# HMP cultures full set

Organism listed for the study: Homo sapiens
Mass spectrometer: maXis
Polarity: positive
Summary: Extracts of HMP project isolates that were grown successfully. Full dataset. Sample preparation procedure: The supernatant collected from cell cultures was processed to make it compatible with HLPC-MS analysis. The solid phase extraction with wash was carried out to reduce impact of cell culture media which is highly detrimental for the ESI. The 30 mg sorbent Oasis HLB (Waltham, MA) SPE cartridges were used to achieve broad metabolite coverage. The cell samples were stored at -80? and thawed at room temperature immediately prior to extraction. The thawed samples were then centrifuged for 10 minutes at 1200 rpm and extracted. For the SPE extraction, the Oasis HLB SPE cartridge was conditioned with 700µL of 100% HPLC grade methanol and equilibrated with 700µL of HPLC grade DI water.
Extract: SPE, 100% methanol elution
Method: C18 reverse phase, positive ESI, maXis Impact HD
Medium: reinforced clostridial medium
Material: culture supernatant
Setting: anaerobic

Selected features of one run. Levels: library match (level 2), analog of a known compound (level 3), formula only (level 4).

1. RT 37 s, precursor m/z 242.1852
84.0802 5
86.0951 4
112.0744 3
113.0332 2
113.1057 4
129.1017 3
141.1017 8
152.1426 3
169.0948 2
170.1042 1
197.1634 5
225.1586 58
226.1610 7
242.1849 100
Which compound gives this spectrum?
Likely formula C12H23N3O2 ([M+H]+, ion C12H24N3O2+).
Ranked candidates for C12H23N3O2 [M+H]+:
- 3-(4-aminobutyl)-6-(2-methylpropyl)piperazine-2,5-dione, CC(C)CC1NC(=O)C(CCCCN)NC1=O (0.40)
- 3-(4-aminobutyl)-6-[(2S)-butan-2-yl]piperazine-2,5-dione, CCC(C)C1NC(=O)C(CCCCN)NC1=O (in silico) (0.10)
- none of these (0.50)
Peaks:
- 242.1849 C12H24N3O2+ (precursor)
- 225.1586 C12H21N2O2+ loss of NH3
- 197.1634 C11H21N2O+ loss of CH3NO
- 152.1426 C10H18N+ loss of C2H6N2O2
- 141.1017 C7H13N2O+
- 129.1017 C6H13N2O+
- 112.0744 C6H10NO+
- 86.0951 C5H12N+
- 84.0802 C5H10N+

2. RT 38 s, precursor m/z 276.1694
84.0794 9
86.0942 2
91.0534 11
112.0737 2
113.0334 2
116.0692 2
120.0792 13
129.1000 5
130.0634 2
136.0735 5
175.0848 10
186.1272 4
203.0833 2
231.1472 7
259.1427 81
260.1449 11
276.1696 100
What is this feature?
Composition C15H22N3O2+; not identified further. Likely class: Carboxylic acids and derivatives.
Ranked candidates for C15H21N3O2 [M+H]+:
- 3-(4-aminobutyl)-6-benzylpiperazine-2,5-dione, NCCCCC1NC(=O)C(Cc2ccccc2)NC1=O (0.41)
- none of these (0.59)
Peaks:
- 276.1696 C15H22N3O2+ (precursor)
- 259.1427 C15H19N2O2+ loss of NH3
- 231.1472 C14H19N2O+ loss of CH3NO
- 186.1272 C13H16N+ loss of C2H6N2O2
- 175.0848 C10H11N2O+
- 91.0534 C7H7+
- 84.0794 C5H10N+

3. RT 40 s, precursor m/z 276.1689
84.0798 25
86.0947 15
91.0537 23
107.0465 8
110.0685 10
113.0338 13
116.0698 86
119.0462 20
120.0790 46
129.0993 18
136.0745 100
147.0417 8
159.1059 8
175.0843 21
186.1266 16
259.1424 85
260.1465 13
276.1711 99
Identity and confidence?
Composition C15H22N3O2+; not identified further.
Ranked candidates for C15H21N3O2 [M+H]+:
- 3-(4-aminobutyl)-6-benzylpiperazine-2,5-dione, NCCCCC1NC(=O)C(Cc2ccccc2)NC1=O (0.22)
- CC(C)C1(C)N=C(C(N)Cc2ccc(O)cc2)NC1=O (0.06)
- none of these (0.72)
Peaks:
- 276.1711 C15H22N3O2+ (precursor)
- 259.1424 C15H19N2O2+ loss of NH3
- 186.1266 C13H16N+ loss of C2H6N2O2
- 136.0745 C8H10NO+
- 119.0462 C6H5N3+•
- 116.0698 C5H10NO2+
- 113.0338 C4H5N2O2+
- 91.0537 C7H7+
- 84.0798 C5H10N+

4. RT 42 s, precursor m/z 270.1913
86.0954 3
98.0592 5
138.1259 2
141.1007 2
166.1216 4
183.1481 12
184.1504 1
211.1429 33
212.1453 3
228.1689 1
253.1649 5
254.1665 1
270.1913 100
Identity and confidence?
Likely formula C12H23N5O2 ([M+H]+, ion C12H24N5O2+). Likely class: Carboxylic acids and derivatives.
Ranked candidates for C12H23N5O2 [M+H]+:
- cyclo(L-Leu-Arg), CC(C)CC1NC(=O)C(CCCNC(=N)N)NC1=O (0.44)
- CCC(C)C1NC(=O)C(CCCNC(=N)N)NC1=O (in silico) (0.07)
- none of these (0.49)
Peaks:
- 270.1913 C12H24N5O2+ (precursor)
- 253.1649 C12H21N4O2+ loss of NH3
- 211.1429 C11H19N2O2+ loss of CH5N3
- 183.1481 C10H19N2O+ loss of C2H5N3O
- 166.1216 C10H16NO+
- 98.0592 C5H8NO+
- 86.0954 C5H12N+

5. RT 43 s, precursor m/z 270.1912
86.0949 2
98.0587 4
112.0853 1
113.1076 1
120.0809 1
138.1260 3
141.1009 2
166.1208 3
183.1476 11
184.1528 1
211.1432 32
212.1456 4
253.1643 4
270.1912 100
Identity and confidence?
Likely formula C12H23N5O2 ([M+H]+, ion C12H24N5O2+).
Ranked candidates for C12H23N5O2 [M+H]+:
- cyclo(L-Leu-Arg), CC(C)CC1NC(=O)C(CCCNC(=N)N)NC1=O (0.44)
- CCC(C)C1NC(=O)C(CCCNC(=N)N)NC1=O (in silico) (0.07)
- none of these (0.49)
Peaks:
- 270.1912 C12H24N5O2+ (precursor)
- 253.1643 C12H21N4O2+ loss of NH3
- 211.1432 C11H19N2O2+ loss of CH5N3
- 141.1009 C7H13N2O+

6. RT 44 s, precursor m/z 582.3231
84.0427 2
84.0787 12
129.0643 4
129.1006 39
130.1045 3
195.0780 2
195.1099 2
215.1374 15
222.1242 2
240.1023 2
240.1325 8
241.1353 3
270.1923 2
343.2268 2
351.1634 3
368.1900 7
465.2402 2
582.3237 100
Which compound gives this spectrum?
Likely formula C26H43N7O8 ([M+H]+, ion C26H44N7O8+). Likely class: Polypeptides.
Peaks:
- 582.3237 C26H44N7O8+ (precursor)
- 270.1923 C12H24N5O2+
- 240.1325 C11H18N3O3+
- 240.1023 C15H14NO2+
- 215.1374 C10H19N2O3+

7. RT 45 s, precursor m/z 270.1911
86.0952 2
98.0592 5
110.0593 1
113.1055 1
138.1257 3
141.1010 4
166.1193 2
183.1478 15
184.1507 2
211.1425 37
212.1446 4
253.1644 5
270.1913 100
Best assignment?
Likely formula C12H23N5O2 ([M+H]+, ion C12H24N5O2+). Likely class: Carboxylic acids and derivatives.
Ranked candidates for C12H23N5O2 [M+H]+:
- cyclo(L-Leu-Arg), CC(C)CC1NC(=O)C(CCCNC(=N)N)NC1=O (0.44)
- CCC(C)C1NC(=O)C(CCCNC(=N)N)NC1=O (in silico) (0.07)
- none of these (0.49)
Peaks:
- 270.1913 C12H24N5O2+ (precursor)
- 253.1644 C12H21N4O2+ loss of NH3
- 211.1425 C11H19N2O2+ loss of CH5N3
- 183.1478 C10H19N2O+ loss of C2H5N3O
- 141.1010 C7H13N2O+
- 98.0592 C5H8NO+
- 86.0952 C5H12N+

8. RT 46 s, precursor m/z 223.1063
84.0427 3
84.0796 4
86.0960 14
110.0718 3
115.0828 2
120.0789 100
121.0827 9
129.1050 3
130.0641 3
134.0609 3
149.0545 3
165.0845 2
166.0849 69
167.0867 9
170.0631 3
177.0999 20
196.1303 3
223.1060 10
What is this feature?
[M+H]+ of C11H14N2O3: Glycyl-phenylalanine, NCC(=O)NC(Cc1ccccc1)C(=O)O, or an isomer much like it.
Ranked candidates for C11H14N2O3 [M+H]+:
- Glycyl-phenylalanine, NCC(=O)NC(Cc1ccccc1)C(=O)O (0.91)
- none of these (0.09)
Peaks:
- 223.1060 C11H15N2O3+ (precursor)
- 166.0849 C9H12NO2+ loss of C2H3NO
- 86.0960 C5H12N+
- 84.0796 C5H10N+

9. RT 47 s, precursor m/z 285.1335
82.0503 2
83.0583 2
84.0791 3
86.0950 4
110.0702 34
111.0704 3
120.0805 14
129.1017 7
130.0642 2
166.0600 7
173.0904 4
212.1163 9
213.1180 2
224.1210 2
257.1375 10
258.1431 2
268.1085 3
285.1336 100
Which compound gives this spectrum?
Composition C15H17N4O2+; not identified further. Likely class: Carboxylic acids and derivatives.
Ranked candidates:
- CYCLO(-HIS-PHE), O=C1NC(Cc2cnc[nH]2)C(=O)NC1Cc1ccccc1 as [M+H]+ (0.49)
- Phe-his, NC(Cc1ccccc1)C(=O)NC(Cc1cnc[nH]1)C(=O)O as [M+H-H2O]+ (0.14)
- none of these (0.37)
Peaks:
- 285.1336 C15H17N4O2+ (precursor)
- 268.1085 C15H14N3O2+ loss of NH3
- 257.1375 C14H17N4O+ loss of CO
- 212.1163 C13H14N3+ loss of C2H3NO2
- 166.0600 C7H8N3O2+
- 130.0642 C9H8N+
- 110.0702 C5H8N3+
- 86.0950 C5H12N+

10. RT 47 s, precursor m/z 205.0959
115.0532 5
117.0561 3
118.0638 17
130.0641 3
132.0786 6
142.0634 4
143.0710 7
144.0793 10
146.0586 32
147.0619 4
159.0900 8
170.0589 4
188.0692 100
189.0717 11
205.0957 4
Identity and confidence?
[M+H]+, C11H12N2O2, NC(Cc1c[nH]c2ccccc12)C(=O)O, Tryptophan [level 2] The isomer O=C(O)CNCc1c[nH]c2ccccc12 fits about as well.
Peaks:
- 205.0957 C11H13N2O2+ (precursor)
- 188.0692 C11H10NO2+ loss of NH3
- 170.0589 C11H8NO+ loss of H2O + NH3
- 159.0900 C10H11N2+ loss of CH2O2
- 146.0586 C9H8NO+ loss of C2H5NO
- 144.0793 C10H10N+ loss of CH3NO2
- 130.0641 C9H8N+ loss of C2H5NO2
- 118.0638 C8H8N+ loss of C3H5NO2
- 115.0532 C9H7+ loss of C2H6N2O2

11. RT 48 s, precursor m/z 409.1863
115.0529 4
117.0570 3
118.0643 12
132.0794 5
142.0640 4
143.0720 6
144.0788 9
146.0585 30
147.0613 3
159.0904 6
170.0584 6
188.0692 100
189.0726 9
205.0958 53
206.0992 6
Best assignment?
Composition C22H25N4O4+; not identified further.
Peaks:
- 205.0958 C11H13N2O2+
- 188.0692 C11H10NO2+
- 159.0904 C10H11N2+
- 132.0794 C9H10N+
- 118.0643 C8H8N+

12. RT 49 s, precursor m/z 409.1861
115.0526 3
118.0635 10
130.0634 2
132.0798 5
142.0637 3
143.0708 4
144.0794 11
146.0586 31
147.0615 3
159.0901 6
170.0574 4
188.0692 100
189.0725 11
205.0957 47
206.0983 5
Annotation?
Composition C22H25N4O4+; not identified further.
Ranked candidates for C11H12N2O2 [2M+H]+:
- Tryptophan, NC(Cc1c[nH]c2ccccc12)C(=O)O (0.30)
- none of these (0.70)
Peaks:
- 205.0957 C11H13N2O2+
- 188.0692 C11H10NO2+
- 159.0901 C10H11N2+
- 144.0794 C10H10N+
- 132.0798 C9H10N+

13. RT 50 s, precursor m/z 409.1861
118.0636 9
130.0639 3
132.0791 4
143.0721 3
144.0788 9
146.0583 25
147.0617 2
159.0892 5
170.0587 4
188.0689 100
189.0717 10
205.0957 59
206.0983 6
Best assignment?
Composition C22H25N4O4+; not identified further. Likely class: Indoles and derivatives.
Peaks:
- 205.0957 C11H13N2O2+
- 170.0587 C11H8NO+
- 146.0583 C7H6N4+•
- 118.0636 C8H8N+

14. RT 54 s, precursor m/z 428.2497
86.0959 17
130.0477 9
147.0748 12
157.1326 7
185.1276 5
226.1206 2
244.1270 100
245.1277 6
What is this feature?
Likely formula C19H33N5O6 ([M+H]+, ion C19H34N5O6+).
Ranked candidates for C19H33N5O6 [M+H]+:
- CCC(C)C(NC(=O)C(C)N)C(=O)N1CCCC1C(=O)NC(CCC(N)=O)C(=O)O (in silico) (0.14)
- CC(C)CC(NC(=O)C(C)N)C(=O)N1CCCC1C(=O)NC(CCC(N)=O)C(=O)O (in silico) (0.09)
- none of these (0.77)
Peaks:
- 244.1270 C10H18N3O4+
- 185.1276 C9H17N2O2+
- 157.1326 C8H17N2O+
- 86.0959 C5H12N+

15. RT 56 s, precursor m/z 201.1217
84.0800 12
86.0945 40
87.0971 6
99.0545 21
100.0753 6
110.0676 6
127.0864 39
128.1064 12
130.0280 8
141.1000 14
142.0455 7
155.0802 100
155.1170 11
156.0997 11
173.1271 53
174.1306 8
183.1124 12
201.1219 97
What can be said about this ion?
Likely formula C9H16N2O3 ([M+H]+, ion C9H17N2O3+). Likely class: Carboxylic acids and derivatives.
Ranked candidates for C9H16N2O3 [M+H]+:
- CC(C)CC1N=C(O)C(CO)N=C1O (0.32)
- Cyclo-(Ile-Ser), CCC(C)C1NC(=O)C(CO)NC1=O (0.15)
- 1,3-diethyl-6-(hydroxymethyl)piperazine-2,5-dione, CCC1NC(=O)C(CO)N(CC)C1=O (0.06)
- none of these (0.47)
Peaks:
- 201.1219 C9H17N2O3+ (precursor)
- 183.1124 C9H15N2O2+ loss of H2O
- 173.1271 C8H17N2O2+ loss of CO
- 155.1170 C8H15N2O+ loss of CH2O2
- 155.0802 C7H11N2O2+ loss of C2H6O
- 128.1064 C7H14NO+ loss of C2H3NO2
- 127.0864 C6H11N2O+ loss of C3H6O2
- 100.0753 C5H10NO+
- 99.0545 C4H7N2O+
- 84.0800 C5H10N+

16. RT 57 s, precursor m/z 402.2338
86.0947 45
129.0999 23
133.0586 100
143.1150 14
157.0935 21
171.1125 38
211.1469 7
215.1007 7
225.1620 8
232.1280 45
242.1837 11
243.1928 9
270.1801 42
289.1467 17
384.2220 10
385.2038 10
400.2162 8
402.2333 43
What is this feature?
Likely formula C17H31N5O6 ([M+H]+, ion C17H32N5O6+).
Ranked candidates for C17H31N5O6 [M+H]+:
- CCC(C)C(N)C(=O)NCC(=O)NC(C(=O)NC(CC(N)=O)C(=O)O)C(C)C (in silico) (0.07)
- CC(C)CC(N)C(=O)NCC(=O)NC(C(=O)NC(CC(N)=O)C(=O)O)C(C)C (in silico) (0.05)
- none of these (0.88)
Peaks:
- 402.2333 C17H32N5O6+ (precursor)
- 384.2220 C17H30N5O5+ loss of H2O
- 270.1801 C13H24N3O3+
- 242.1837 C12H24N3O2+
- 232.1280 C9H18N3O4+
- 171.1125 C8H15N2O2+

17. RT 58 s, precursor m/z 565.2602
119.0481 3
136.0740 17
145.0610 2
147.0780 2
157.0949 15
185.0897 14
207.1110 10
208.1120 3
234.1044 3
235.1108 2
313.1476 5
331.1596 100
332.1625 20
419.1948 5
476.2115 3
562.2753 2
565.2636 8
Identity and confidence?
Likely formula C25H36N6O9 ([M+H]+, ion C25H37N6O9+).
Ranked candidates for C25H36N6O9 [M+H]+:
- CC(N)C(=O)NC(Cc1ccc(O)cc1)C(=O)N1CCCC1C(=O)NC(CO)C(=O)NCC(=O)NC(C)C(=O)O (in silico) (0.10)
- CC(NC(=O)CNC(=O)C(CO)NC(=O)C1CCCN1C(=O)C(C)NC(=O)C(N)Cc1ccc(O)cc1)C(=O)O (in silico) (0.03)
- none of these (0.87)
Peaks:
- 565.2636 C25H37N6O9+ (precursor)
- 331.1596 C13H23N4O6+
- 185.0897 C6H11N5O2+•
- 136.0740 C6H8N4+•

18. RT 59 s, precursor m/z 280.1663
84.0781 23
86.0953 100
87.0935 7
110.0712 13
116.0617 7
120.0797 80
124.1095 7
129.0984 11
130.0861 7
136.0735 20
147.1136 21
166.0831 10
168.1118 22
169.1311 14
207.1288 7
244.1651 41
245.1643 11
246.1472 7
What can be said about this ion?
Composition C14H22N3O3+; not identified further.
Peaks:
- 168.1118 C8H14N3O+
- 147.1136 C6H15N2O2+
- 130.0861 C6H12NO2+
- 110.0712 C5H8N3+
- 86.0953 C5H12N+

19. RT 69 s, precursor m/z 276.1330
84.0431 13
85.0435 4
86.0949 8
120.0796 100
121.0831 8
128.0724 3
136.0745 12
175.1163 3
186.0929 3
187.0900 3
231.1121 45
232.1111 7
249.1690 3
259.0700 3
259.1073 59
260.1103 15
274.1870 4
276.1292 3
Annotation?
Composition C14H18N3O3+; not identified further.
Ranked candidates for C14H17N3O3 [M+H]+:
- Cyclo(S-Phe-S-Gln), NC(=O)CCC1NC(=O)C(Cc2ccccc2)NC1=O (0.30)
- none of these (0.70)
Peaks:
- 259.1073 C14H15N2O3+ loss of NH3
- 231.1121 C13H15N2O2+ loss of CH3NO
- 136.0745 C8H10NO+
- 86.0949 C5H12N+
- 84.0431 C4H6NO+

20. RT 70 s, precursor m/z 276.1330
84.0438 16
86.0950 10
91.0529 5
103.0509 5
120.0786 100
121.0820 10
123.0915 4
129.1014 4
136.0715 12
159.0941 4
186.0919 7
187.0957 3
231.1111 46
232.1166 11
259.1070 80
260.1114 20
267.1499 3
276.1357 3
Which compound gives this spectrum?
Composition C14H18N3O3+; not identified further.
Ranked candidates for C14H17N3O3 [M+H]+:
- Cyclo(S-Phe-S-Gln), NC(=O)CCC1NC(=O)C(Cc2ccccc2)NC1=O (0.30)
- none of these (0.70)
Peaks:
- 276.1357 C14H18N3O3+ (precursor)
- 259.1070 C14H15N2O3+ loss of NH3
- 231.1111 C13H15N2O2+ loss of CH3NO
- 186.0919 C12H12NO+ loss of C2H6N2O2
- 136.0715 C3H10N3O3+
- 103.0509 C3H7N2O2+
- 91.0529 C7H7+
- 86.0950 C5H12N+
- 84.0438 C4H6NO+
